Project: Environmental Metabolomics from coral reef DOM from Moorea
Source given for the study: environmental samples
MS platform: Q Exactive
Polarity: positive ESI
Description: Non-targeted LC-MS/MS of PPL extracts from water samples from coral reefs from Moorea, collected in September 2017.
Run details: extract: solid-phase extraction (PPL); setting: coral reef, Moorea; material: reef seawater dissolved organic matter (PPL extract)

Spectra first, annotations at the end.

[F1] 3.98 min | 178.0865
160.0759 1000 C10H10NO+ loss of H2O
132.0809 212 C9H10N+ loss of CH2O2
178.0864 178 C10H12NO2+ precursor
132.0446 96 C8H6NO+ loss of C2H6O
118.0652 51 C8H8N+ loss of C2H4O2
142.0652 28
[F2] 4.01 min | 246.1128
172.0759 1000 C11H10NO+ loss of C3H6O2
144.0810 990 C10H10N+ loss of C4H6O3
182.0814 915 C9H12NO3+ loss of C5H4
186.1491 790
218.0815 577 C12H12NO3+ loss of C2H4
246.1144 492 C14H16NO3+ precursor
98.0602 301 C5H8NO+ loss of C9H8O2
140.0707 275 C7H10NO2+ loss of C7H6O
214.0874 231 C13H12NO2+ loss of CH4O
168.0816 227 C12H10N+ loss of C2H6O3
112.0758 222 C6H10NO+ loss of C8H6O2
155.0707 208 C8H11O3+ loss of C6H5N
229.1072 181
159.0654 174
[F3] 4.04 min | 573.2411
144.0657 1000 C6H10NO3+
182.0814 852 C9H12NO3+
150.0551 473 C8H8NO2+
210.0763 363 C10H12NO4+
269.1133 352 C12H17N2O5+
84.0446 324 C4H6NO+
227.1029 301 C10H15N2O4+
122.0601 236 C7H8NO+
255.0977 223 C11H15N2O5+
513.2195 198 C22H33N4O10+ loss of C2H4O2
481.1934 185 C21H29N4O9+ loss of C3H8O3
209.0923 122 C10H13N2O3+
541.2147 112 C23H33N4O11+ loss of CH4O
353.1348 91 C16H21N2O7+
[F4] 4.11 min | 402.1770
367.1394 1000 C18H23O8+ loss of H2O + NH3
349.1285 818 C18H21O7+ loss of 2 H2O + NH3
321.1336 744 C17H21O6+ loss of CH7NO3
303.1228 548 C17H19O5+ loss of CH9NO4
289.1071 525 C16H17O5+ loss of C2H11NO4
86.0967 518
385.1526 502
367.1010 474
307.1178 444 C16H19O6+ loss of C2H9NO3
339.1443 408 C17H23O7+ loss of CH5NO2
339.1075 381 C16H19O8+ loss of C2H9NO
321.0971 359 C16H17O7+ loss of C2H11NO2
243.1020 353 C15H15O3+ loss of C3H13NO6
335.1129 339 C17H19O7+ loss of CH9NO2
[F5] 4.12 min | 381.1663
243.1137 1000 C14H15N2O2+ loss of C4H10O5
156.0812 975 C11H10N+
381.1648 906 C18H25N2O7+ precursor
244.0972 720 C14H14NO3+ loss of C4H11NO4
202.0865 523 C12H12NO2+ loss of C6H13NO5
144.0810 517 C10H10N+
276.1231 434 C15H18NO4+ loss of C3H7NO3
258.1126 378 C15H16NO3+ loss of C3H9NO4
170.0604 324 C11H8NO+
184.0760 318 C12H10NO+ loss of C6H15NO6
364.1398 306 C18H22NO7+ loss of NH3
261.1240 297 C14H17N2O3+ loss of C4H8O4
216.1025 295 C13H14NO2+ loss of C5H11NO5
363.1541 293
[F6] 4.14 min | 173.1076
173.1075 1000 C11H13N2+ precursor
158.0841 245 C10H10N2+•
144.0810 218 C10H10N+ loss of CH3N
146.0966 194 C10H12N+ loss of HCN
130.0652 58 C9H8N+ loss of C2H5N
156.0810 41 C11H10N+ loss of NH3
106.0653 24 C7H8N+ loss of C4H5N
131.0730 13
109.1012 11
142.0652 10 C10H8N+ loss of CH5N
132.0809 9
129.0699 7
113.0598 7
85.0649 6
[F7] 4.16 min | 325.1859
99.0442 1000 C5H7O2+
87.0443 449 C4H7O2+
89.0599 232 C4H9O2+
131.0704 154 C6H11O3+ loss of C8H18O5
117.0547 116 C5H9O3+
133.0861 90 C6H13O3+ loss of C8H16O5
120.0809 66
86.0967 63
293.1136 59
293.1505 47
307.1232 43
308.1133 39
178.1228 38
201.0908 32
[F8] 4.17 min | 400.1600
365.1234 1000 C18H21O8+ loss of H2O + NH3
383.1314 643
319.1175 564 C17H19O6+ loss of CH7NO3
337.1282 547 C17H21O7+ loss of CH5NO2
347.1127 508 C18H19O7+ loss of 2 H2O + NH3
347.1498 402
365.1612 384
301.1073 344 C17H17O5+ loss of CH9NO4
351.1087 334 C17H19O8+ loss of CH7NO
305.1028 300 C16H17O6+ loss of C2H9NO3
400.1569 300 C18H26NO9+ precursor
86.0966 296
273.1122 294 C16H17O4+ loss of C2H9NO5
319.1543 288
[F9] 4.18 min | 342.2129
99.0442 1000 C5H7O2+
87.0443 326 C4H7O2+
89.0599 250 C4H9O2+
131.0705 186 C6H11O3+
133.0861 158 C6H13O3+
117.0548 123 C5H9O3+
325.1847 107
161.0813 55 C7H13O4+ loss of C7H19NO4
175.0972 40
126.0663 40
177.1124 39
307.1169 38
205.1069 36
325.1275 35
[F10] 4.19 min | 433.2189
359.1819 1000 C16H27N2O7+ loss of C3H6O2
433.2190 651 C19H33N2O9+ precursor
170.0814 275 C8H12NO3+
267.1342 186 C13H19N2O4+ loss of C6H14O5
285.1446 152 C13H21N2O5+ loss of C6H12O4
168.0658 93 C8H10NO3+
196.1334 75 C11H18NO2+
142.0865 66 C7H12NO2+
112.0758 66 C6H10NO+
127.0755 58 C7H11O2+
108.0445 46 C6H6NO+
85.0650 44 C5H9O+
207.1136 41 C11H15N2O2+
374.7875 40
[F11] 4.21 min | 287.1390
270.1125 1000 C16H16NO3+ loss of NH3
287.1391 743 C16H19N2O3+ precursor
198.1281 347 C14H16N+ loss of C2H3NO3
224.1074 264 C15H14NO+ loss of CH5NO2
252.1022 229 C16H14NO2+ loss of H2O + NH3
242.1178 195 C15H16NO2+ loss of CH3NO
243.1496 178 C15H19N2O+ loss of CO2
226.1239 160 C15H16NO+ loss of CH3NO2
269.9780 132
86.0966 117 C5H12N+
269.1288 107 C16H17N2O2+ loss of H2O
198.0917 94 C13H12NO+ loss of C3H7NO2
144.0811 89 C10H10N+ loss of C6H9NO3
183.1038 87
[F12] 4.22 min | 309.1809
309.1818 1000 C16H25N2O4+ precursor
86.0966 804 C5H12N+
196.0970 746 C10H14NO3+ loss of C6H11NO
179.0705 441 C10H11O3+ loss of C6H14N2O
136.0759 399 C8H10NO+ loss of C8H15NO3
277.1214 205
277.1552 201 C15H21N2O3+ loss of CH4O
137.0600 159 C8H9O2+ loss of C8H16N2O2
291.1342 127
259.1149 111
292.1181 103
291.1699 98 C16H23N2O3+ loss of H2O
250.1678 83 C14H22N2O2+•
217.1374 81

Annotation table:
F1 (178.0865): C10H12NO2+; most likely C10H11NO2 as [M+H]+. No structure assigned.
Structure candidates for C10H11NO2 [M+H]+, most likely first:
  3-(2-hydroxyethyl)-1,3-dihydroindol-2-one, O=C1Nc2ccccc2C1CCO: 0.09
  3-hydroxy-1,3,4,5-tetrahydro-1-benzazepin-2-one, O=C1Nc2ccccc2CCC1O: 0.08
  3a-Hydroxyfuroindoline, OC12CCOC1Nc1ccccc12: 0.04
  CC1c2ccccc2NC(=O)C1O (in silico): 0.03
  something else: 0.76
F2 (246.1128): Composition C14H16NO3+; not identified further.
F3 (573.2411): Composition C24H37N4O12+; not identified further. Likely class: Carboxylic acids and derivatives.
F4 (402.1770): Composition C18H28NO9+; not identified further.
F5 (381.1663): Level 4: C18H24N2O7 | [M+H]+.
F6 (173.1076): Composition C11H13N2+; not identified further.
F7 (325.1859): C14H29O8+; most likely C14H28O8 as [M+H]+. No structure assigned.
Structure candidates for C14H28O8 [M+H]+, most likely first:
  COC(=O)CCOCCOCCOCCOCCOCCO: 0.14
  something else: 0.86
F8 (400.1600): Composition C18H26NO9+; not identified further.
F9 (342.2129): C14H32NO8+; most likely C14H28O8 as [M+NH4]+. No structure assigned.
Structure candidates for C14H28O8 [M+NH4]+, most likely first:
  COC(=O)CCOCCOCCOCCOCCOCCO: 0.23
  something else: 0.77
F10 (433.2189): Composition C19H33N2O9+; not identified further. This ion alone may not settle the call.
F11 (287.1390): C16H19N2O3+; most likely C16H18N2O3 as [M+H]+. No structure assigned.
F12 (309.1809): C16H25N2O4+; most likely C16H24N2O4 as [M+H]+. No structure assigned. Likely class: Carboxylic acids and derivatives.
Structure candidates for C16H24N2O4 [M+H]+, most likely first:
  COC(=O)C(Cc1ccc(O)cc1)NC(=O)C(N)CC(C)C: 0.18
  something else: 0.82
